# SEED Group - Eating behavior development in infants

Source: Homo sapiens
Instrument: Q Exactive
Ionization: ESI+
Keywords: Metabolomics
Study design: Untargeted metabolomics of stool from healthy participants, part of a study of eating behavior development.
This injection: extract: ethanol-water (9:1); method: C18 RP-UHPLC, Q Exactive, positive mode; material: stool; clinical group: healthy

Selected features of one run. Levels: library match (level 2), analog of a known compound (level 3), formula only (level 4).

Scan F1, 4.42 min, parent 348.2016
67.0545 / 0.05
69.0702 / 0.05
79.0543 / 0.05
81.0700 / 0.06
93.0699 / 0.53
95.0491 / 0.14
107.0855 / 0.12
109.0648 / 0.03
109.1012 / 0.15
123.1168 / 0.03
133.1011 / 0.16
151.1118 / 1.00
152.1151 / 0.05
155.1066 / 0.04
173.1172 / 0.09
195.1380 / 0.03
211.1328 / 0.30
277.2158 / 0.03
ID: Likely formula C16H26O7 ([M+NH4]+, ion C16H30NO7+). Confidence 1.00.
Peak assignments: 67.0545: C5H7+; 69.0702: C5H9+; 79.0543: C6H7+; 81.0700: C6H9+; 93.0699: C7H9+; 95.0491: C6H7O+; 107.0855: C8H11+; 109.1012: C8H13+; 151.1118: C10H15O+; 173.1172: C9H17O3+; 211.1328: C12H19O3+

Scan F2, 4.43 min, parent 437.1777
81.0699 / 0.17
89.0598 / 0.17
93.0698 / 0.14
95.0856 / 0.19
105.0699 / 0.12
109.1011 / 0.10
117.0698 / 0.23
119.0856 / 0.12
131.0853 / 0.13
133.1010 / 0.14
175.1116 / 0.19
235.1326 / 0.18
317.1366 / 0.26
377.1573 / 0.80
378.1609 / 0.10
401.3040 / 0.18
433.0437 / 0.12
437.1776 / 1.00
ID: Likely formula C20H30O9 ([M+Na]+, ion C20H30NaO9+). Confidence 0.92.
Peak assignments: 81.0699: C6H9+; 89.0598: C4H9O2+; 93.0698: C7H9+; 95.0856: C7H11+; 105.0699: C8H9+; 109.1011: C8H13+; 117.0698: C9H9+; 119.0856: C9H11+; 131.0853: C10H11+; 175.1116: C12H15O+; 235.1326: C14H19O3+; 317.1366: C16H22NaO5+; 377.1573: C18H26NaO7+ (loss of C2H4O2); 437.1776: C20H30NaO9+ precursor

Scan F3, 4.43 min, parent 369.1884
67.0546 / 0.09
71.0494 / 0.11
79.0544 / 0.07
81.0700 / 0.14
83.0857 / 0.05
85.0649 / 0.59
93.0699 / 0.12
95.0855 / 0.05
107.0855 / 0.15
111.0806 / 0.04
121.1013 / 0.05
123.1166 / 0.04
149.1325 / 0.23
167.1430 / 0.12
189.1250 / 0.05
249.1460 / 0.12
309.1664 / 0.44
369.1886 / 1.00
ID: Likely formula C17H30O7 ([M+Na]+, ion C17H30NaO7+). Confidence 0.95.
Peak assignments: 67.0546: C5H7+; 71.0494: C4H7O+; 79.0544: C6H7+; 81.0700: C6H9+; 83.0857: C6H11+; 85.0649: C5H9O+; 93.0699: C7H9+; 95.0855: C7H11+; 107.0855: C8H11+; 111.0806: C7H11O+; 123.1166: C9H15+; 149.1325: C11H17+; 167.1430: C11H19O+; 189.1250: C11H18NaO+; 249.1460: C13H22NaO3+; 309.1664: C15H26NaO5+ (loss of C2H4O2); 369.1886: C17H30NaO7+ precursor

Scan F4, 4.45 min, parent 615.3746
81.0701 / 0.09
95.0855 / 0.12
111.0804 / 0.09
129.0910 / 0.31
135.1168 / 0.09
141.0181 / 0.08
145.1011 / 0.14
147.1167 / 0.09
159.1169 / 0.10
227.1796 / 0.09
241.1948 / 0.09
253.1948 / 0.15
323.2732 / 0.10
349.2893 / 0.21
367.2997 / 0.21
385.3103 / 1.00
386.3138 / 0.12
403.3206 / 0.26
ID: Likely formula C32H54O11 ([M+H]+, ion C32H55O11+). Class: Steroids and steroid derivatives. Confidence 0.93.
Peak assignments: 81.0701: C6H9+; 95.0855: C7H11+; 111.0804: C7H11O+; 129.0910: C7H13O2+; 135.1168: C10H15+; 141.0181: C6H5O4+; 145.1011: C11H13+; 147.1167: C11H15+; 159.1169: C12H15+; 227.1796: C17H23+; 241.1948: C18H25+; 253.1948: C19H25+; 323.2732: C24H35+; 385.3103: C26H41O2+; 403.3206: C26H43O3+

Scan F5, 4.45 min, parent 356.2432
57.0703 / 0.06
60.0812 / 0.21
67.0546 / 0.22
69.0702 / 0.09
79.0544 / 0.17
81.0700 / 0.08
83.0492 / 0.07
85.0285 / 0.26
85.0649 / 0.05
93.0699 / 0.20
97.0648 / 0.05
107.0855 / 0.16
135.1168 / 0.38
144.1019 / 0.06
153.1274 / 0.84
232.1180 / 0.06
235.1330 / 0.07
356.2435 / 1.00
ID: Likely formula C19H33NO5 ([M+H]+, ion C19H34NO5+). Confidence 0.93.
Peak assignments: 57.0703: C4H9+; 60.0812: C3H10N+; 67.0546: C5H7+; 69.0702: C5H9+; 79.0544: C6H7+; 81.0700: C6H9+; 83.0492: C5H7O+; 85.0285: C4H5O2+; 85.0649: C5H9O+; 93.0699: C7H9+; 97.0648: C6H9O+; 107.0855: C8H11+; 135.1168: C10H15+; 144.1019: C7H14NO2+; 153.1274: C10H17O+; 232.1180: C10H18NO5+; 356.2435: C19H34NO5+ precursor

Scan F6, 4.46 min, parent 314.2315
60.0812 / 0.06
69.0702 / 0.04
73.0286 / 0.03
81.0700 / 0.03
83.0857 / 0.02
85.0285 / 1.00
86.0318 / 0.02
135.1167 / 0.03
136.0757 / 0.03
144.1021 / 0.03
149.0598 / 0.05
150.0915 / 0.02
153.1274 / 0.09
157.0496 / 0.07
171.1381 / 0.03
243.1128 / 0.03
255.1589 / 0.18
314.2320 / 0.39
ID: acylcarnitine; CAR 10:1; C17H31NO4; [M+H]+.
Peak assignments: 60.0812: C3H10N+; 85.0285: C4H5O2+; 149.0598: C9H9O2+; 153.1274: C10H17O+; 157.0496: C7H9O4+; 255.1589: C14H23O4+ (loss of C3H9N); 314.2320: C17H32NO4+ precursor

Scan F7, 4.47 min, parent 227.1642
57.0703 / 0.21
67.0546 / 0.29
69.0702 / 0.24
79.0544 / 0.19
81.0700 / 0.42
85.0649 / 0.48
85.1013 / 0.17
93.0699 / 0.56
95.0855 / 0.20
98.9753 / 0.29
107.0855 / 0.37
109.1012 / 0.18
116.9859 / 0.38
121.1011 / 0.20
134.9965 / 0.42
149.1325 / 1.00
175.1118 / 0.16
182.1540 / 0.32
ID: Ion formula C13H23O3+; adduct and structure open. Confidence 0.99.
Peak assignments: 57.0703: C4H9+; 67.0546: C5H7+; 69.0702: C5H9+; 79.0544: C6H7+; 81.0700: C6H9+; 85.0649: C5H9O+; 85.1013: C6H13+; 93.0699: C7H9+; 95.0855: C7H11+; 107.0855: C8H11+; 109.1012: C8H13+; 149.1325: C11H17+ (loss of C2H6O3); 175.1118: C12H15O+ (loss of CH8O2)

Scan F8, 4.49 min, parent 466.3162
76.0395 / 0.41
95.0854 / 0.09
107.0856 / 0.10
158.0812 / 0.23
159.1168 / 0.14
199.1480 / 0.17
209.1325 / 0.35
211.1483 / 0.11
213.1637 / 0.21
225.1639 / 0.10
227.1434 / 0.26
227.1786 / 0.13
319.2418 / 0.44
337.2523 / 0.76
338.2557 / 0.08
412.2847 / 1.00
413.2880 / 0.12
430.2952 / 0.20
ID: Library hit: glycocholic acid; C26H43NO6; [M+H]+; CC(CCC(O)=NCC(=O)O)C1CCC2C3C(O)CC4CC(O)CCC4(C)C3CC(O)C12C. Belongs to Lipids and lipid-like molecules > Steroids and steroid derivatives.
Peak assignments: 76.0395: C2H6NO2+; 95.0854: C7H11+; 107.0856: C8H11+; 158.0812: C7H12NO3+; 159.1168: C12H15+; 199.1480: C15H19+; 209.1325: C16H17+; 211.1483: C16H19+; 213.1637: C16H21+; 225.1639: C17H21+; 227.1434: C16H19O+; 227.1786: C17H23+; 319.2418: C24H31+; 337.2523: C24H33O+; 412.2847: C26H38NO3+ (loss of 3 H2O); 430.2952: C26H40NO4+ (loss of 2 H2O)

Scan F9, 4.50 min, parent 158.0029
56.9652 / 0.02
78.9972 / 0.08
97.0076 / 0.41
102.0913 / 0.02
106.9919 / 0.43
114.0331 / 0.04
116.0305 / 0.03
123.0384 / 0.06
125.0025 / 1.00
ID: Unassigned.

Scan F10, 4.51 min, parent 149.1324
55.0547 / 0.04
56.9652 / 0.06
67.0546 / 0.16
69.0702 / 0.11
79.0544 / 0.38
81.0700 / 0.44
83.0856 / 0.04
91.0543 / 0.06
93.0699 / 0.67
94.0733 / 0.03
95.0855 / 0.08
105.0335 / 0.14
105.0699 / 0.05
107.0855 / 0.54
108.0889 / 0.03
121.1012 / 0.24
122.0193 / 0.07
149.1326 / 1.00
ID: Ion formula C11H17+; adduct and structure open. Confidence 1.00.
Peak assignments: 55.0547: C4H7+ (loss of C7H10); 67.0546: C5H7+ (loss of C6H10); 69.0702: C5H9+ (loss of C6H8); 79.0544: C6H7+ (loss of C5H10); 81.0700: C6H9+ (loss of C5H8); 83.0856: C6H11+ (loss of C5H6); 91.0543: C7H7+ (loss of C4H10); 93.0699: C7H9+ (loss of C4H8); 95.0855: C7H11+ (loss of C4H6); 105.0699: C8H9+ (loss of C3H8); 107.0855: C8H11+ (loss of C3H6); 149.1326: C11H17+ precursor

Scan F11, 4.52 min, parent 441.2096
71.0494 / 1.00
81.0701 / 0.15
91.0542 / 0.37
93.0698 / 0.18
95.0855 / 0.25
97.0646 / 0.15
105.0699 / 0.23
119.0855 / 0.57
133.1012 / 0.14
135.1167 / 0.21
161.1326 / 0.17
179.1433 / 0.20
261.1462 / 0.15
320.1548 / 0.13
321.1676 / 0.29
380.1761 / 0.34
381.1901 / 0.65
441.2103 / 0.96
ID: Likely formula C20H34O9 ([M+Na]+, ion C20H34NaO9+). Class: Carboxylic acids and derivatives. Confidence 0.92.
Peak assignments: 71.0494: C4H7O+; 81.0701: C6H9+; 91.0542: C7H7+; 93.0698: C7H9+; 95.0855: C7H11+; 97.0646: C6H9O+; 105.0699: C8H9+; 119.0855: C9H11+; 135.1167: C10H15+; 161.1326: C12H17+; 179.1433: C12H19O+; 261.1462: C14H22NaO3+; 321.1676: C16H26NaO5+; 381.1901: C20H29O7+ (loss of H5NaO2); 441.2103: C20H34NaO9+ precursor

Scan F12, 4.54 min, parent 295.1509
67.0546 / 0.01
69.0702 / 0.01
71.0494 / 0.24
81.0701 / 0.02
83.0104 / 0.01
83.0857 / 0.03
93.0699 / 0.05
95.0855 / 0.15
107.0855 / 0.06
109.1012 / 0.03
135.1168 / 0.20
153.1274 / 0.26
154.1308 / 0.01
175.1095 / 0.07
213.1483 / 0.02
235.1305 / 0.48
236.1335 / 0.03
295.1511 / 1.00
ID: Ion formula C14H24NaO5+; adduct and structure open. This ion alone may not settle the call. Confidence 0.91.
Peak assignments: 71.0494: C4H7O+; 81.0701: C6H9+; 83.0857: C6H11+; 93.0699: C7H9+; 95.0855: C7H11+; 107.0855: C8H11+; 109.1012: C8H13+; 135.1168: C10H15+; 153.1274: C10H17O+; 175.1095: C10H16NaO+; 213.1483: C12H21O3+ (loss of C2H3NaO2); 235.1305: C12H20NaO3+ (loss of C2H4O2); 295.1511: C14H24NaO5+ precursor

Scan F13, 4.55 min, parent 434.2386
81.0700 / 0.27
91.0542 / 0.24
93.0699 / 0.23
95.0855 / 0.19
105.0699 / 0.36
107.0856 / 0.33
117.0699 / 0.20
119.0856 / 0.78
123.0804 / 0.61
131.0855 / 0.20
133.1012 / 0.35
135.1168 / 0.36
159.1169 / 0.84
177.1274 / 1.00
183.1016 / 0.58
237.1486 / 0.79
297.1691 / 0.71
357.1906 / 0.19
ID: Likely formula C20H32O9 ([M+NH4]+, ion C20H36NO9+). Class: Carboxylic acids and derivatives. Confidence 0.99.
Peak assignments: 81.0700: C6H9+; 91.0542: C7H7+; 93.0699: C7H9+; 95.0855: C7H11+; 105.0699: C8H9+; 107.0856: C8H11+; 117.0699: C9H9+; 119.0856: C9H11+; 123.0804: C8H11O+; 131.0855: C10H11+; 135.1168: C10H15+; 159.1169: C12H15+; 177.1274: C12H17O+; 183.1016: C10H15O3+; 237.1486: C14H21O3+; 297.1691: C16H25O5+; 357.1906: C18H29O7+ (loss of C2H7NO2)

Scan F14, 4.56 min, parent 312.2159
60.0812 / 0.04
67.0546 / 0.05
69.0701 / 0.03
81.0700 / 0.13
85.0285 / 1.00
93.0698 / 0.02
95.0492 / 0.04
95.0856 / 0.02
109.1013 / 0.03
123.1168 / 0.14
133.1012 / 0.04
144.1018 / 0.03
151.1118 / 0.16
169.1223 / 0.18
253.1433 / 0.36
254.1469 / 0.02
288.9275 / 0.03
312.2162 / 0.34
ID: Lipid: CAR 10:2 (C17H29NO4, [M+H]+). The chain is known only by its carbons and double bonds.
Peak assignments: 60.0812: C3H10N+; 67.0546: C5H7+; 81.0700: C6H9+; 85.0285: C4H5O2+; 95.0492: C6H7O+; 123.1168: C9H15+; 151.1118: C10H15O+; 169.1223: C10H17O2+; 253.1433: C14H21O4+ (loss of C3H9N); 312.2162: C17H30NO4+ precursor

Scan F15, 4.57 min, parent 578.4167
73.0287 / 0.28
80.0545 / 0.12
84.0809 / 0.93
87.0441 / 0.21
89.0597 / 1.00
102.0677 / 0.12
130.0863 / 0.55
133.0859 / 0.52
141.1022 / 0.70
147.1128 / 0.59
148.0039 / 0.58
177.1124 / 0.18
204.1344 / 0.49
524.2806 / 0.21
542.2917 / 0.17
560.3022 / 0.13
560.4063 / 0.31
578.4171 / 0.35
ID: Likely formula C32H55N3O6 ([M+H]+, ion C32H56N3O6+). Class: Steroids and steroid derivatives. Confidence 0.94.
Peak assignments: 73.0287: C3H5O2+; 84.0809: C5H10N+; 87.0441: C4H7O2+; 130.0863: C6H12NO2+; 141.1022: C7H13N2O+; 147.1128: C6H15N2O2+; 204.1344: C8H18N3O3+; 560.4063: C32H54N3O5+ (loss of H2O); 578.4171: C32H56N3O6+ precursor
Structure candidates for C32H55N3O6 [M+H]+, most likely first: CC(CCC(=O)NCC(=O)O)C1CCC2C3C(O)CC4CC(NC(CCCCN)C(=O)O)CCC4(C)C3CCC12C, p=10%; CC(CCC(=O)NCC(=O)O)C1CCC2C3C(O)CC4CC(NCCCCC(N)C(=O)O)CCC4(C)C3CCC12C, p=6%; CC(CCC(=O)NCC(=O)NC(CCCCN)C(=O)O)C1CCC2C3CC(O)C4CC(O)CCC4(C)C3CCC12C (in silico), p=3%; not listed, p=81%

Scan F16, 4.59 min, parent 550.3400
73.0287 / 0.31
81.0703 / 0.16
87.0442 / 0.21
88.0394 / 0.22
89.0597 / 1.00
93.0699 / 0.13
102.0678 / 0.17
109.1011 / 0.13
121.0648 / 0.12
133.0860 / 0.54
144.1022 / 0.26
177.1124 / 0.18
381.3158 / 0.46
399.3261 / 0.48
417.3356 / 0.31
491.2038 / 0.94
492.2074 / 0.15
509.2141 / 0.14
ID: Ion formula C27H52NO8S+; adduct and structure open. Class: Steroids and steroid derivatives. Confidence 0.93.
Peak assignments: 73.0287: C3H5O2+; 81.0703: C6H9+; 87.0442: C4H7O2+; 93.0699: C7H9+; 109.1011: C8H13+; 121.0648: C8H9O+

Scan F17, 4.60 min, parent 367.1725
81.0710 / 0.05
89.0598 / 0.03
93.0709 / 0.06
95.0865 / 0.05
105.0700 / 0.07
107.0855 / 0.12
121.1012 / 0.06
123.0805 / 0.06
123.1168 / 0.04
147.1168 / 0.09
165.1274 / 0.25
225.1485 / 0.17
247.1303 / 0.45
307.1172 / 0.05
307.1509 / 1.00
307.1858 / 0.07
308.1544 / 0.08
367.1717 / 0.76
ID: Likely formula C17H28O7 ([M+Na]+, ion C17H28NaO7+). Class: Carboxylic acids and derivatives. Confidence 0.97.
Peak assignments: 93.0709: C7H9+; 105.0700: C8H9+; 107.0855: C8H11+; 123.0805: C8H11O+; 123.1168: C9H15+; 147.1168: C11H15+; 165.1274: C11H17O+; 225.1485: C13H21O3+; 247.1303: C13H20NaO3+; 307.1509: C15H24NaO5+ (loss of C2H4O2); 367.1717: C17H28NaO7+ precursor

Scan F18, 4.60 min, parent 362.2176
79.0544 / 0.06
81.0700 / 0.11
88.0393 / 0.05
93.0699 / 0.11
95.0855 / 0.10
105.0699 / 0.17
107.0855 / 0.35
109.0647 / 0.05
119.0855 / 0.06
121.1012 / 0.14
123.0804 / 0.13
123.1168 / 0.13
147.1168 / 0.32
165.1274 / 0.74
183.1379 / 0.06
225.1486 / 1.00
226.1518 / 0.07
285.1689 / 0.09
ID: Likely formula C17H28O7 ([M+NH4]+, ion C17H32NO7+). Class: Carboxylic acids and derivatives. Confidence 0.99.
Peak assignments: 79.0544: C6H7+; 81.0700: C6H9+; 93.0699: C7H9+; 95.0855: C7H11+; 105.0699: C8H9+; 107.0855: C8H11+; 109.0647: C7H9O+; 119.0855: C9H11+; 123.0804: C8H11O+; 123.1168: C9H15+; 147.1168: C11H15+; 165.1274: C11H17O+; 183.1379: C11H19O2+; 225.1486: C13H21O3+; 285.1689: C15H25O5+ (loss of C2H7NO2)

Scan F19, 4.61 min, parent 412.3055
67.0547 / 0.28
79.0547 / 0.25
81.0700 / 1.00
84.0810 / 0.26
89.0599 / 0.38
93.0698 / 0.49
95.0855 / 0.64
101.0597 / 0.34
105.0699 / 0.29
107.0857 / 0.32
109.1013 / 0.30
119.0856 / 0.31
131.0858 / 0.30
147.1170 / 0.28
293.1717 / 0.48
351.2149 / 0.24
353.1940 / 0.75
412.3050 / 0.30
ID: Ion formula C23H42NO5+; adduct and structure open. Confidence 1.00.
Peak assignments: 67.0547: C5H7+; 79.0547: C6H7+; 81.0700: C6H9+; 93.0698: C7H9+; 95.0855: C7H11+; 101.0597: C5H9O2+; 105.0699: C8H9+; 107.0857: C8H11+; 109.1013: C8H13+; 119.0856: C9H11+; 131.0858: C10H11+; 147.1170: C11H15+; 412.3050: C23H42NO5+ precursor

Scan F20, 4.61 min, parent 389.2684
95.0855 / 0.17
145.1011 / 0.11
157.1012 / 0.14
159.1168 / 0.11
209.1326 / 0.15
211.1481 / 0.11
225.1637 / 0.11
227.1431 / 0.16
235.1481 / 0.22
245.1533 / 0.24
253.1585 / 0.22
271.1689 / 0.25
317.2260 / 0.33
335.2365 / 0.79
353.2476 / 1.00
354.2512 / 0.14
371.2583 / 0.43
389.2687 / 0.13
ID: Ion formula C24H37O4+; adduct and structure open. Class: Steroids and steroid derivatives. Confidence 1.00.
Peak assignments: 95.0855: C7H11+; 145.1011: C11H13+; 157.1012: C12H13+; 159.1168: C12H15+; 209.1326: C16H17+; 211.1481: C16H19+; 225.1637: C17H21+; 227.1431: C16H19O+; 245.1533: C16H21O2+; 271.1689: C18H23O2+; 317.2260: C24H29+ (loss of H8O4); 335.2365: C24H31O+ (loss of 3 H2O); 353.2476: C24H33O2+ (loss of 2 H2O); 371.2583: C24H35O3+ (loss of H2O); 389.2687: C24H37O4+ precursor

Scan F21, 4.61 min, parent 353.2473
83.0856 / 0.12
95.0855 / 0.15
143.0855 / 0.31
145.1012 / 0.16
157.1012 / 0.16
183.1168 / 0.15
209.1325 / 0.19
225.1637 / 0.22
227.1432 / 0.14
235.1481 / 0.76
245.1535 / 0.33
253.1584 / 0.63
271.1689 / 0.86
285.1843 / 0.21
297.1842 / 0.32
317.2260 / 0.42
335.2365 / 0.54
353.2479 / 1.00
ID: Ion formula C24H33O2+; adduct and structure open. Class: Steroids and steroid derivatives. Confidence 0.99.
Peak assignments: 83.0856: C6H11+; 95.0855: C7H11+; 143.0855: C11H11+; 145.1012: C11H13+; 157.1012: C12H13+; 183.1168: C14H15+; 209.1325: C16H17+; 225.1637: C17H21+; 227.1432: C16H19O+; 235.1481: C18H19+; 245.1535: C16H21O2+; 253.1584: C18H21O+; 271.1689: C18H23O2+ (loss of C6H10); 285.1843: C19H25O2+ (loss of C5H8); 297.1842: C20H25O2+ (loss of C4H8); 317.2260: C24H29+ (loss of 2 H2O); 335.2365: C24H31O+ (loss of H2O); 353.2479: C24H33O2+ precursor

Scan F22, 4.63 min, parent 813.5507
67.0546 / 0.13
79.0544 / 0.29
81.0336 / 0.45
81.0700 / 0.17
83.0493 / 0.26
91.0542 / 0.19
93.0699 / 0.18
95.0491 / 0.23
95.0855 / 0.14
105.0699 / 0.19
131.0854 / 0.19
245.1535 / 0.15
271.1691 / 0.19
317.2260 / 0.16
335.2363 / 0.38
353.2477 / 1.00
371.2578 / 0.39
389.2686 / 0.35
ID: Ion formula C48H77O10+; adduct and structure open. Confidence 0.99.
Peak assignments: 67.0546: C5H7+; 79.0544: C6H7+; 81.0336: C5H5O+; 81.0700: C6H9+; 83.0493: C5H7O+; 91.0542: C7H7+; 93.0699: C7H9+; 95.0491: C6H7O+; 95.0855: C7H11+; 105.0699: C8H9+; 131.0854: C10H11+; 245.1535: C16H21O2+; 271.1691: C18H23O2+; 317.2260: C24H29+; 335.2363: C24H31O+; 353.2477: C24H33O2+; 371.2578: C24H35O3+; 389.2686: C24H37O4+

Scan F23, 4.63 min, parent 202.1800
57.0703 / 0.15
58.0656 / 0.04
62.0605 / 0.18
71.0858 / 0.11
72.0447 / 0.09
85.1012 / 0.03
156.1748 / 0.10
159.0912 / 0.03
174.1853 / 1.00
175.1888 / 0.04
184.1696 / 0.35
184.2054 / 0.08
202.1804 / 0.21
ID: Likely formula C11H23NO2 ([M+H]+, ion C11H24NO2+). Class: Carboxylic acids and derivatives. Confidence 0.99.
Peak assignments: 57.0703: C4H9+; 58.0656: C3H8N+; 62.0605: C2H8NO+; 71.0858: C5H11+; 72.0447: C3H6NO+; 156.1748: C10H22N+ (loss of CH2O2); 174.1853: C10H24NO+ (loss of CO); 184.1696: C11H22NO+ (loss of H2O); 202.1804: C11H24NO2+ precursor
Structure candidates for C11H23NO2 [M+H]+, most likely first: CCCCCCCCN(C=O)CCO (in silico), p=19%; not listed, p=81%

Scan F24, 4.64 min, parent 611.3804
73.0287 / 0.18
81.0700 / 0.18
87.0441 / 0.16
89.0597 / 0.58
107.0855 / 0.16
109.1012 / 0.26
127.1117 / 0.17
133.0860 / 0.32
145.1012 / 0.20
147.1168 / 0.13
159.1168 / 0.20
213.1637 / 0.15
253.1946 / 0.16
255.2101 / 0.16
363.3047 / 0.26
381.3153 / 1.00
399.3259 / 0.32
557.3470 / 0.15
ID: Ion formula C33H55O10+; adduct and structure open. Class: Steroids and steroid derivatives. Confidence 0.94.
Peak assignments: 73.0287: C3H5O2+; 81.0700: C6H9+; 87.0441: C4H7O2+; 89.0597: C4H9O2+; 107.0855: C8H11+; 109.1012: C8H13+; 127.1117: C8H15O+; 145.1012: C11H13+; 147.1168: C11H15+; 159.1168: C12H15+; 213.1637: C16H21+; 253.1946: C19H25+; 255.2101: C19H27+; 381.3153: C27H41O+; 399.3259: C27H43O2+; 557.3470: C33H49O7+ (loss of 3 H2O)

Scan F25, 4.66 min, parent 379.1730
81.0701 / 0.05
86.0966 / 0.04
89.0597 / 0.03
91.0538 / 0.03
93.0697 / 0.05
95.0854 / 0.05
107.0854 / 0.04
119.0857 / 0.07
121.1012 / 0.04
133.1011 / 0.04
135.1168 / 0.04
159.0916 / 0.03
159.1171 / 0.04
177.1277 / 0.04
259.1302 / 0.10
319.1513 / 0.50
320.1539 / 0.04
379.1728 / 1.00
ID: Likely formula C18H28O7 ([M+Na]+, ion C18H28NaO7+). Confidence 0.98.
Peak assignments: 81.0701: C6H9+; 89.0597: C4H9O2+; 91.0538: C7H7+; 93.0697: C7H9+; 95.0854: C7H11+; 107.0854: C8H11+; 119.0857: C9H11+; 135.1168: C10H15+; 159.1171: C12H15+; 177.1277: C12H17O+; 259.1302: C14H20NaO3+; 319.1513: C16H24NaO5+ (loss of C2H4O2); 379.1728: C18H28NaO7+ precursor

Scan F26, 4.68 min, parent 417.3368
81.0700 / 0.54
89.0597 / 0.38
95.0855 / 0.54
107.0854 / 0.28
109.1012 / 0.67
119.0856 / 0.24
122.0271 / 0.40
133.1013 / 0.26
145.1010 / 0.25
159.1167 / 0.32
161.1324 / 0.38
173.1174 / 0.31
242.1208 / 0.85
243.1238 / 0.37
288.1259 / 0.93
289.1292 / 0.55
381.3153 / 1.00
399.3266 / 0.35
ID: Ion formula C27H45O3+; adduct and structure open. Class: Steroids and steroid derivatives. Confidence 1.00.
Peak assignments: 81.0700: C6H9+; 95.0855: C7H11+; 107.0854: C8H11+; 109.1012: C8H13+; 119.0856: C9H11+; 145.1010: C11H13+; 159.1167: C12H15+; 161.1324: C12H17+; 173.1174: C9H17O3+; 381.3153: C27H41O+ (loss of 2 H2O); 399.3266: C27H43O2+ (loss of H2O)
Structure candidates for C27H44O3 [M+H]+, most likely first: Secalciferol, C=C1CCC(O)CC1=CC=C1CCCC2(C)C1CCC2C(C)CCC(O)C(C)(C)O, p=30%; epoxy-7alpha-hydroxycholesterol, CC(CCC1OC1(C)C)C1CCC2C3C(O)C=C4CC(O)CCC4(C)C3CCC12C, p=8%; Calcitriol, C=C1C(=CC=C2CCCC3(C)C2CCC3C(C)CCCC(C)(C)O)CC(O)CC1O, p=5%; C=C1CCC(O)CC1=CC=C1CCCC2(C)C1CCC2C(C)CCCC(C)(O)CO, p=4%; CC(CCC(O)C(C)(C)O)C1CCC2C3=CC=C4CC(O)CCC4(C)C3CCC21C, p=4%; not listed, p=49%

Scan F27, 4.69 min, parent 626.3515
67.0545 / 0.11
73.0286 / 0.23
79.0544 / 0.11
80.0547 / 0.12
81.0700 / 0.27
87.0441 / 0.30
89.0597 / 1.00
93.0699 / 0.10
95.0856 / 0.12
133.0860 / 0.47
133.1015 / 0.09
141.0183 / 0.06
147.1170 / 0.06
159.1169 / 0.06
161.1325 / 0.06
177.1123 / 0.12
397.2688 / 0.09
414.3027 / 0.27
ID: Ion formula C32H52NO11+; adduct and structure open. Class: Steroids and steroid derivatives. Confidence 0.95.
Peak assignments: 67.0545: C5H7+; 73.0286: C3H5O2+; 79.0544: C6H7+; 81.0700: C6H9+; 87.0441: C4H7O2+; 89.0597: C4H9O2+; 93.0699: C7H9+; 95.0856: C7H11+; 141.0183: C6H5O4+; 147.1170: C11H15+; 159.1169: C12H15+; 161.1325: C12H17+; 177.1123: C8H17O4+

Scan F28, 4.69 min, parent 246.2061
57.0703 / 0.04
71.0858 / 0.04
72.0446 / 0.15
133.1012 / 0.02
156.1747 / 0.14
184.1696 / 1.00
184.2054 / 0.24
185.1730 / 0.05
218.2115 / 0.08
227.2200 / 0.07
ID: Likely formula C13H27NO3 ([M+H]+, ion C13H28NO3+). Confidence 0.99.
Peak assignments: 57.0703: C4H9+; 72.0446: C3H6NO+; 156.1747: C10H22N+ (loss of C3H6O3); 184.1696: C11H22NO+ (loss of C2H6O2); 184.2054: C12H26N+ (loss of CH2O3); 218.2115: C12H28NO2+ (loss of CO)
Structure candidates for C13H27NO3 [M+H]+, most likely first: CCCCCCCCN(C=O)CCOCCO (in silico), p=14%; N-[2-(2-hydroxyethoxy)ethyl]nonanamide, CCCCCCCCC(=O)NCCOCCO, p=8%; not listed, p=78%

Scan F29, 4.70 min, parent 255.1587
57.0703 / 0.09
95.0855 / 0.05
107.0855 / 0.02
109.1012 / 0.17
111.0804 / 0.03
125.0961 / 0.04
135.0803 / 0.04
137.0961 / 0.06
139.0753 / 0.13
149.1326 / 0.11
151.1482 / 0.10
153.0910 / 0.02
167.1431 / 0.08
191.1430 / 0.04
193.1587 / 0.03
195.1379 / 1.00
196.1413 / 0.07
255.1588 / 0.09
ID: Ion formula C14H23O4+; adduct and structure open. Confidence 0.99.
Peak assignments: 57.0703: C4H9+; 95.0855: C7H11+; 109.1012: C8H13+; 125.0961: C8H13O+; 137.0961: C9H13O+; 139.0753: C8H11O2+; 149.1326: C11H17+; 151.1482: C11H19+; 167.1431: C11H19O+ (loss of C3H4O3); 195.1379: C12H19O2+ (loss of C2H4O2); 255.1588: C14H23O4+ precursor
